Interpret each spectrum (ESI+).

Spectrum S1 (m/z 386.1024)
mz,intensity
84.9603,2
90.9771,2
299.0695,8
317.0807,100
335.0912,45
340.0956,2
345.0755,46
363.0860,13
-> Best ion formula, uncertain: C23H16NO5+. Another ion of the same compound would help confirm this. RT 194 s.
Peak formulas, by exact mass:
  m/z 299.0695 C20H11O3+ loss of C3H5NO2
  m/z 317.0807 C20H13O4+ loss of C3H3NO
  m/z 345.0755 C21H13O5+ loss of C2H3N

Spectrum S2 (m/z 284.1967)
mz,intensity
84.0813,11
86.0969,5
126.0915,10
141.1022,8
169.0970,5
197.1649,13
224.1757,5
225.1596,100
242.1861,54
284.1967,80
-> Likely formula C14H25N3O3 ([M+H]+, ion C14H26N3O3+). RT 197 s.
Peak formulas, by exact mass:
  m/z 84.0813 C5H10N+
  m/z 86.0969 C5H12N+ loss of C9H14N2O3
  m/z 126.0915 C7H12NO+ loss of C7H14N2O2
  m/z 141.1022 C7H13N2O+ loss of C7H13NO2
  m/z 169.0970 C8H13N2O2+ loss of C6H13NO
  m/z 197.1649 C11H21N2O+ loss of C3H5NO2
  m/z 224.1757 C12H22N3O+ loss of C2H4O2
  m/z 225.1596 C12H21N2O2+ loss of C2H5NO
  m/z 242.1861 C12H24N3O2+ loss of C2H2O
  m/z 284.1967 precursor
Structure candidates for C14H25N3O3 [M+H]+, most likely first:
  CC(=O)NCCCCC1NC(=O)C(CC(C)C)NC1=O (in silico): 0.13
  something else: 0.87

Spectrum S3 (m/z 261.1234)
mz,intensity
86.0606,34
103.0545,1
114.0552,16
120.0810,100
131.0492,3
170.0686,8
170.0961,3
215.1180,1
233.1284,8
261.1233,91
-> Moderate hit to cyclo(Phe-4-Hyp), O=C1NC(Cc2ccccc2)C(=O)N2CC(O)CC12; C14H16N2O3 as [M+H]+. The formula is firmer than the structure. The isomer cyclo(-L-Phe-D-6-Hyp) (O=C1C(Cc2ccccc2)NC(=O)C2(O)CCCN12) fits about as well. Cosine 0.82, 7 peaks. RT 199 s.
Peak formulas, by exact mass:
  m/z 103.0545 C8H7+ loss of C6H10N2O3
  m/z 114.0552 C5H8NO2+ loss of C9H9NO
  m/z 120.0810 C8H10N+ loss of C6H7NO3
  m/z 131.0492 C9H7O+ loss of C5H10N2O2
  m/z 215.1180 C13H15N2O+ loss of CH2O2
  m/z 233.1284 C13H17N2O2+ loss of CO
  m/z 261.1233 precursor

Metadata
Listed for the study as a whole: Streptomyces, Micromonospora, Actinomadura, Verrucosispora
Acquired on: Q Exactive
Sample metadata: strain: PTE-067; method: Q Exactive, C18, positive mode; extract: ethyl acetate; medium: medium A1; time: 7 days; material: bacterial culture crude extract
Dataset: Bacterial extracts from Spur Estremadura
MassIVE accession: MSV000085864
